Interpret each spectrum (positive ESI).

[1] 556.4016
75.0438 | 2
87.0435 | 3
87.0799 | 2
97.0641 | 20 = C6H9O+
99.0797 | 3
101.0590 | 1
101.0954 | 4
115.0745 | 100 = C6H11O2+
117.0901 | 30 = C6H13O2+
131.0693 | 4
133.0850 | 1
157.1212 | 2
173.1161 | 5 = C9H17O3+
175.1316 | 12 = C9H19O3+
191.1265 | 2
231.1575 | 2
233.1732 | 5 = C12H25O4+
291.2144 | 1
447.3431 | 1
Result: C27H58NO10+; most likely C27H54O10 as [M+NH4]+. No structure assigned. (p = 0.97). RT 8.6 min.

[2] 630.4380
81.0694 | 1
85.0642 | 2
87.0436 | 4
87.0800 | 1
97.0642 | 3
99.0798 | 4
100.0751 | 1
101.0589 | 1
101.0954 | 2
103.0747 | 91 = C5H11O2+
107.0848 | 1
113.0589 | 3
115.0746 | 12 = C6H11O2+
117.0540 | 1
117.0902 | 50 = C6H13O2+
131.0694 | 100 = C6H11O3+
147.1005 | 15 = C7H15O3+
157.1212 | 1
161.1161 | 4 = C8H17O3+
171.1008 | 2
173.0804 | 2
175.1317 | 15 = C9H19O3+
189.1108 | 35 = C9H17O4+
191.1265 | 2
209.1362 | 2
219.1579 | 2
229.1419 | 2
233.1731 | 4 = C12H25O4+
247.1520 | 6 = C12H23O5+
287.1837 | 1
289.1631 | 3
305.1948 | 2
333.1898 | 2
347.2034 | 2
447.3437 | 2
Result: C30H64NO12+; most likely C30H60O12 as [M+NH4]+. No structure assigned. (p = 0.93). RT 8.6 min.
Structure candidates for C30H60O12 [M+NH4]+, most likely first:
- CC(O)COC(C)COC(C)COC(C)COC(C)COC(C)COC(C)COC(C)COC(C)COC(C)C(=O)O (in silico) 9%
- CC(O)COC(C)COC(C)COC(C)COC(C)COC(C)COC(C)COC(C)COC(C)COCCC(=O)O 6%
- none of these 85%

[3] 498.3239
85.0644 | 1
87.0435 | 1
97.0641 | 1
101.0590 | 71 = C5H9O2+
103.0746 | 100 = C5H11O2+
111.0432 | 4
115.0746 | 4
117.0902 | 34 = C6H13O2+
121.0850 | 2
129.0536 | 1
131.0694 | 1
161.1161 | 19 = C8H17O3+
169.0848 | 6 = C9H13O3+
175.1316 | 6 = C9H19O3+
179.1264 | 2
187.0952 | 2
219.1574 | 2
303.1781 | 16
347.2040 | 6
361.2194 | 2
Result: C23H48NO10+; most likely C23H44O10 as [M+NH4]+. No structure assigned. (p = 0.96). RT 8.5 min.

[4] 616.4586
87.0435 | 1
97.0642 | 2
99.0798 | 5 = C6H11O+
101.0954 | 5 = C6H13O+
115.0746 | 17 = C6H11O2+
117.0902 | 100 = C6H13O2+
157.1214 | 2
159.1367 | 1
173.1163 | 1
175.1317 | 43 = C9H19O3+
233.1733 | 16 = C12H25O4+
251.1836 | 1
291.2145 | 4 = C15H31O5+
309.2252 | 1
349.2567 | 2
599.4317 | 1
Result: [M+NH4]+ of C30H62O11: PPG (10), CC(O)COC(C)COC(C)COC(C)COC(C)COC(C)COC(C)COC(C)COC(C)COC(C)CO, or an isomer much like it. (p = 0.95). RT 8.7 min.
Structure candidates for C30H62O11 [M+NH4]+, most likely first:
- PPG (10), CC(O)COC(C)COC(C)COC(C)COC(C)COC(C)COC(C)COC(C)COC(C)COC(C)CO 48%
- CC(O)COC(C)COC(C)COC(C)COC(C)COCC(C)OCC(C)OCC(C)OCC(C)OCC(C)O 10%
- none of these 42%

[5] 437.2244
81.0694 | 1 = C6H9+
83.0850 | 1
93.0691 | 1
95.0847 | 1 = C7H11+
97.0640 | 1
105.0690 | 1
107.0847 | 1
109.1005 | 1 = C8H13+
111.0432 | 2 = C6H7O2+
117.0901 | 22 = C6H13O2+
119.0844 | 1
120.9650 | 1
121.1004 | 1
123.0795 | 1
123.1158 | 1
125.0951 | 1
127.1108 | 1
129.0536 | 1
133.1000 | 1
141.0877 | 1
145.0999 | 1
146.9806 | 18 = C2H5NaO4P+
147.1157 | 1
157.0824 | 9 = C6H14NaO3+
159.1159 | 1
169.0849 | 2 = C9H13O3+
175.1318 | 2 = C9H19O3+
203.0428 | 2 = C6H13NaO4P+
219.0377 | 9 = C6H13NaO5P+
221.0534 | 5 = C6H15NaO5P+
237.0482 | 8 = C6H15NaO6P+
303.1781 | 4
321.1416 | 4 = C12H27NaO6P+
337.1361 | 24 = C12H27NaO7P+
419.2907 | 1
437.2242 | 100 = C18H39NaO8P+ (precursor)
Result: C18H39NaO8P+; most likely C18H39O8P as [M+Na]+. No structure assigned. (p = 0.94). RT 8.5 min.
Structure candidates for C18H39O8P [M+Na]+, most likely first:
- bis(2-butoxyethyl) 2-(3-hydroxybutoxy)ethyl phosphate, CCCCOCCOP(=O)(OCCOCCCC)OCCOCCC(C)O 9%
- bis(2-butoxyethyl) 2-(4-hydroxybutoxy)ethyl phosphate, CCCCOCCOP(=O)(OCCOCCCC)OCCOCCCCO 9%
- none of these 82%

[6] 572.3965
81.0695 | 1
85.0643 | 2
87.0435 | 2
93.0692 | 1
97.0642 | 4 = C6H9O+
99.0798 | 4
101.0954 | 3
103.0747 | 12 = C5H11O2+
115.0746 | 17 = C6H11O2+
117.0902 | 52 = C6H13O2+
131.0694 | 100 = C6H11O3+
135.1007 | 1
149.0800 | 1
157.1213 | 1
161.1161 | 2
175.1318 | 25 = C9H19O3+
189.1108 | 14 = C9H17O4+
194.1165 | 1
219.1576 | 3
233.1733 | 7 = C12H25O4+
247.1523 | 5 = C12H23O5+
251.1837 | 1
291.2144 | 1
305.1941 | 2
447.3440 | 2
554.3516 | 1
555.3713 | 1
Result: C27H58NO11+; most likely C27H54O11 as [M+NH4]+. No structure assigned. Class: Organooxygen compounds. (p = 0.97). RT 8.6 min.
Structure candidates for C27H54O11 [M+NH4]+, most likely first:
- CC(O)COC(C)COC(C)COC(C)COC(C)COC(C)COC(C)COC(C)COC(C)C(=O)O (in silico) 21%
- CC(O)COC(C)COC(C)COC(C)C(=O)OC(C)COC(C)COC(C)COC(C)COC(C)CO 6%
- CC(O)COC(C)COC(C)COC(C)COC(C)COC(C)COC(C)COC(C)COCCC(=O)O 4%
- none of these 69%

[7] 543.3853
93.0692 | 18 = C7H9+
99.0797 | 18 = C6H11O+
105.0691 | 21 = C8H9+
107.0847 | 44 = C8H11+
109.1004 | 37 = C8H13+
119.0846 | 18 = C9H11+
125.0952 | 49 = C8H13O+
127.1108 | 100 = C8H15O+
133.1002 | 23 = C10H13+
141.0900 | 26 = C8H13O2+
147.1158 | 28 = C11H15+
149.0951 | 65 = C10H13O+
151.1107 | 18 = C10H15O+
155.1055 | 73 = C9H15O2+
159.1158 | 15 = C12H15+
161.0950 | 15 = C11H13O+
163.1106 | 38 = C11H15O+
165.1262 | 56 = C11H17O+
175.1468 | 33 = C13H19+
183.1366 | 33 = C11H19O2+
193.1573 | 95 = C13H21O+
203.1415 | 17 = C14H19O+
211.1676 | 62 = C13H23O2+
215.1416 | 27 = C15H19O+
217.1572 | 24 = C15H21O+
221.1521 | 76 = C14H21O2+
239.1617 | 15 = C14H23O3+
249.1833 | 17 = C16H25O2+
301.2141 | 32
319.2244 | 30
385.2710 | 18
453.3333 | 44 = C30H45O3+
471.3437 | 98 = C30H47O4+
489.3543 | 82 = C30H49O5+
507.3644 | 35 = C30H51O6+
525.3749 | 18 = C30H53O7+
Result: C30H55O8+; most likely C30H54O8 as [M+H]+. No structure assigned. Class: Prenol lipids. (p = 0.93). RT 8.5 min.

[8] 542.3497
85.0643 | 2
87.0435 | 2
89.0591 | 2
101.0590 | 2
103.0747 | 100 = C5H11O2+
111.0433 | 3
115.0745 | 3
117.0902 | 17 = C6H13O2+
118.0937 | 2
121.0851 | 3
147.1005 | 21 = C7H15O3+
161.1161 | 16 = C8H17O3+
165.1112 | 2
169.0847 | 4 = C9H13O3+
175.1318 | 4
179.1265 | 2
187.0952 | 2
205.1420 | 2
219.1574 | 1
227.1253 | 1
303.1783 | 5
347.2041 | 9
361.2195 | 1
391.2296 | 1
405.2466 | 1
524.2980 | 1
Result: C25H52NO11+; most likely C25H48O11 as [M+NH4]+. No structure assigned. (p = 0.95). RT 8.4 min.

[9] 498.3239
75.0438 | 2
81.0695 | 2
85.0643 | 2
87.0436 | 2
95.0849 | 1
97.0642 | 3
99.0798 | 2
101.0591 | 25 = C5H9O2+
101.0955 | 2
103.0747 | 5 = C5H11O2+
109.1004 | 1
113.0589 | 5 = C6H9O2+
115.0383 | 2
115.0746 | 14 = C6H11O2+
117.0902 | 100 = C6H13O2+
131.0695 | 4
135.1006 | 6 = C6H15O3+
155.0693 | 2
173.0798 | 21 = C8H13O4+
175.1317 | 29 = C9H19O3+
233.1732 | 2
289.1627 | 15
347.2043 | 10
447.3431 | 1
Result: C23H48NO10+; most likely C23H44O10 as [M+NH4]+. No structure assigned. (p = 0.92). RT 8.7 min.

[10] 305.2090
81.0695 | 9 = C6H9+
93.0693 | 10 = C7H9+
95.0849 | 16 = C7H11+
97.0641 | 11 = C6H9O+
105.0691 | 9 = C8H9+
107.0848 | 16 = C8H11+
109.1004 | 19 = C8H13+
119.0847 | 16 = C9H11+
121.1003 | 12 = C9H13+
123.0796 | 11 = C8H11O+
133.1003 | 12 = C10H13+
135.1159 | 10 = C10H15+
143.0845 | 10 = C11H11+
145.1002 | 15 = C11H13+
157.1002 | 9 = C12H13+
159.1157 | 10 = C12H15+
161.0951 | 19 = C11H13O+
163.1106 | 10 = C11H15O+
171.1157 | 13 = C13H15+
179.1060 | 14 = C11H15O2+
179.1418 | 54 = C12H19O+
181.1210 | 24 = C11H17O2+
185.1312 | 20 = C14H17+
187.1108 | 9 = C13H15O+
187.1469 | 30 = C14H19+
189.0898 | 18 = C12H13O2+
189.1260 | 11 = C13H17O+
197.1313 | 11
213.1260 | 25
215.1417 | 63 = C15H19O+
231.1366 | 9 = C15H19O2+
233.1521 | 35 = C15H21O2+
241.1933 | 14 = C18H25+
269.1882 | 38 = C19H25O+
287.1986 | 77 = C19H27O2+
305.2089 | 100 = C19H29O3+ (precursor)
Result: The ion is C19H29O3+. (p = 1.00). RT 8.4 min.
Structure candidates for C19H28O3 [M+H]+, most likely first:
- 11-Ketoandrosterone, CC12CC(=O)C3C(CCC4CC(O)CCC43C)C1CCC2=O 12%
- none of these 88%

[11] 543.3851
81.0695 | 17 = C6H9+
93.0693 | 20 = C7H9+
99.0798 | 18 = C6H11O+
103.0746 | 39 = C5H11O2+
105.0691 | 24 = C8H9+
107.0848 | 44 = C8H11+
109.1004 | 35 = C8H13+
117.0902 | 20 = C6H13O2+
119.0847 | 18 = C9H11+
121.1003 | 17 = C9H13+
125.0952 | 43 = C8H13O+
127.1108 | 81 = C8H15O+
133.1002 | 25 = C10H13+
141.0899 | 21 = C8H13O2+
147.1006 | 28 = C7H15O3+
147.1158 | 27 = C11H15+
149.0951 | 53 = C10H13O+
151.1107 | 17 = C10H15O+
155.1056 | 58 = C9H15O2+
163.1106 | 35 = C11H15O+
165.1262 | 51 = C11H17O+
175.1468 | 34 = C13H19+
183.1366 | 31 = C11H19O2+
193.1574 | 82 = C13H21O+
211.1676 | 65 = C13H23O2+
215.1415 | 20 = C15H19O+
217.1572 | 20 = C15H21O+
221.1521 | 68 = C14H21O2+
249.1833 | 17 = C16H25O2+
301.2142 | 25
319.2246 | 29
385.2712 | 17
453.3331 | 41 = C30H45O3+
471.3438 | 100 = C30H47O4+
489.3546 | 90 = C30H49O5+
507.3658 | 44 = C30H51O6+
Result: C30H55O8+; most likely C30H54O8 as [M+H]+. No structure assigned. (p = 0.93). RT 8.4 min.

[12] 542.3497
85.0643 | 2
87.0435 | 2
99.0799 | 1
101.0591 | 4 = C5H9O2+
101.0955 | 2
103.0747 | 100 = C5H11O2+
113.0589 | 4
117.0902 | 37 = C6H13O2+
121.0851 | 3
135.1006 | 2
155.0693 | 1
161.1162 | 20 = C8H17O3+
173.0798 | 5 = C8H13O4+
175.1317 | 12 = C9H19O3+
179.1265 | 3
219.1575 | 2
289.1626 | 6 = C14H25O6+
333.1887 | 4
347.2041 | 8
391.2301 | 3
Result: C25H52NO11+; most likely C25H48O11 as [M+NH4]+. No structure assigned. (p = 0.96). RT 8.6 min.

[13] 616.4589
87.0435 | 1
97.0642 | 3
99.0798 | 6 = C6H11O+
101.0954 | 6 = C6H13O+
115.0746 | 18 = C6H11O2+
117.0902 | 100 = C6H13O2+
157.1213 | 2
159.1371 | 1
175.1317 | 45 = C9H19O3+
233.1733 | 16 = C12H25O4+
251.1837 | 2
291.2148 | 4
309.2249 | 1
349.2564 | 1
599.4330 | 2
616.4598 | 1 = C30H66NO11+ (precursor)
Result: [M+NH4]+ of C30H62O11: PPG (10), CC(O)COC(C)COC(C)COC(C)COC(C)COC(C)COC(C)COC(C)COC(C)COC(C)CO, or an isomer much like it. (p = 0.95). RT 8.6 min.
Structure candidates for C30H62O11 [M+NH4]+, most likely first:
- PPG (10), CC(O)COC(C)COC(C)COC(C)COC(C)COC(C)COC(C)COC(C)COC(C)COC(C)CO 48%
- CC(O)COC(C)COC(C)COC(C)COC(C)COCC(C)OCC(C)OCC(C)OCC(C)OCC(C)O 10%
- none of these 42%

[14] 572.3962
85.0643 | 1
97.0642 | 2
99.0798 | 1
101.0954 | 2
103.0746 | 13 = C5H11O2+
115.0746 | 9 = C6H11O2+
117.0902 | 16 = C6H13O2+
131.0694 | 100 = C6H11O3+
175.1317 | 8 = C9H19O3+
189.1108 | 9 = C9H17O4+
219.1575 | 2
233.1731 | 2
247.1522 | 3
251.1837 | 1
305.1937 | 1
447.3438 | 1
555.3698 | 1
Result: C27H58NO11+; most likely C27H54O11 as [M+NH4]+. No structure assigned. (p = 0.99). RT 8.5 min.
Structure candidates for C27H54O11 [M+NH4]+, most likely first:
- CC(O)COC(C)COC(C)COC(C)COC(C)COC(C)COC(C)COC(C)COC(C)C(=O)O (in silico) 21%
- CC(O)COC(C)COC(C)COC(C)C(=O)OC(C)COC(C)COC(C)COC(C)COC(C)CO 6%
- CC(O)COC(C)COC(C)COC(C)COC(C)COC(C)COC(C)COC(C)COCCC(=O)O 4%
- none of these 69%

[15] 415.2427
79.0538 | 1 = C6H7+
81.0694 | 12 = C6H9+
83.0850 | 37 = C6H11+
89.0590 | 2 = C4H9O2+
95.0849 | 1
98.9834 | 64 = H4O4P+
99.0796 | 4 = C6H11O+
101.0953 | 51 = C6H13O+
107.0846 | 1
109.1003 | 2
117.0900 | 5 = C6H13O2+
124.9988 | 30 = C2H6O4P+
140.9936 | 1 = C2H6O5P+
142.1215 | 2
143.0093 | 100 = C2H8O5P+
151.0146 | 1
153.0298 | 1 = C4H10O4P+
155.0091 | 7 = C3H8O5P+
163.1105 | 1
169.0248 | 5 = C4H10O5P+
187.0351 | 4 = C4H12O6P+
197.0558 | 17 = C6H14O5P+
199.0714 | 93 = C6H16O5P+
215.0661 | 3 = C6H16O6P+
225.0871 | 7 = C8H18O5P+
241.0818 | 1 = C8H18O6P+
243.0975 | 84 = C8H20O6P+
255.0973 | 3 = C9H20O6P+
297.1439 | 42 = C12H26O6P+
299.1595 | 24 = C12H28O6P+
315.1544 | 14 = C12H28O7P+
343.1855 | 17 = C14H32O7P+
397.2317 | 11 = C18H38O7P+
415.2427 | 15 = C18H40O8P+ (precursor)
Result: [M+H]+ of C18H39O8P; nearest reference CCCCOCCOP(=O)(OCCOCCCC)OCCOCCC(C)O, or a close isomer. RT 8.7 min.

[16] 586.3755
77.0229 | 2
85.0643 | 3
87.0436 | 4
89.0592 | 2
95.0487 | 1
97.0643 | 2
99.0436 | 1
99.0799 | 2
101.0592 | 2
103.0747 | 87 = C5H11O2+
107.0848 | 2
109.1006 | 1
113.0589 | 4
115.0746 | 6 = C6H11O2+
117.0902 | 42 = C6H13O2+
121.0849 | 1
127.0744 | 1
131.0694 | 100 = C6H11O3+
132.0727 | 5
133.0740 | 2
147.1006 | 56 = C7H15O3+
155.0694 | 2
161.1163 | 11 = C8H17O3+
165.1111 | 4
173.0801 | 4 = C8H13O4+
175.1318 | 10 = C9H19O3+
189.1111 | 5 = C9H17O4+
205.1424 | 3
219.1574 | 2
247.1519 | 2
289.1627 | 12 = C14H25O6+
333.1888 | 3
347.2057 | 2
377.2142 | 2
426.2594 | 3
447.3452 | 1
Result: C27H56NO12+; most likely C27H52O12 as [M+NH4]+. No structure assigned. (p = 0.94). RT 8.7 min.

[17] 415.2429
81.0694 | 4 = C6H9+
83.0850 | 57 = C6H11+
89.0591 | 4 = C4H9O2+
93.0692 | 2
95.0848 | 4
98.9834 | 80 = H4O4P+
101.0954 | 77 = C6H13O+
105.0690 | 2
107.0846 | 3
109.1004 | 4
119.0846 | 2
121.1002 | 3
124.9989 | 100 = C2H6O4P+
133.1001 | 3
142.1216 | 3
143.0094 | 87 = C2H8O5P+
145.1002 | 2
151.0144 | 8
159.1158 | 2
163.1106 | 3
169.0248 | 13 = C4H10O5P+
173.1523 | 8
187.0353 | 4 = C4H12O6P+
197.0556 | 5 = C6H14O5P+
199.0715 | 92 = C6H16O5P+
215.0663 | 5 = C6H16O6P+
225.0871 | 82 = C8H18O5P+
243.0975 | 69 = C8H20O6P+
297.1443 | 3 = C12H26O6P+
299.1597 | 24 = C12H28O6P+
315.1545 | 19 = C12H28O7P+
325.1754 | 6
343.1855 | 11 = C14H32O7P+
379.2984 | 3
397.3096 | 6
415.2426 | 21 = C18H40O8P+ (precursor)
Result: C18H39O8P, [M+H]+: CCCCOCCOP(=O)(OCCOCCCC)OCCOCCC(C)O or an isomer (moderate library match). RT 8.5 min.

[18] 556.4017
75.0438 | 1
87.0435 | 2
87.0799 | 2
97.0642 | 19 = C6H9O+
99.0797 | 3
101.0954 | 3
115.0746 | 100 = C6H11O2+
117.0901 | 30 = C6H13O2+
131.0695 | 2
157.1213 | 1
173.1161 | 4 = C9H17O3+
175.1317 | 12 = C9H19O3+
191.1267 | 1
231.1575 | 1
233.1732 | 5 = C12H25O4+
291.2147 | 1
Result: C27H58NO10+; most likely C27H54O10 as [M+NH4]+. No structure assigned. (p = 0.97). RT 8.5 min.

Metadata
Source given for the study: environmental samples
MS platform: Q Exactive
Preparation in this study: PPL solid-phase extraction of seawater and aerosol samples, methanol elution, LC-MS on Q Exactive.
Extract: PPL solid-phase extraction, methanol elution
Time: bloom 2B
Project: IIN - MART2018 Sea Spray Aerosol
Tags: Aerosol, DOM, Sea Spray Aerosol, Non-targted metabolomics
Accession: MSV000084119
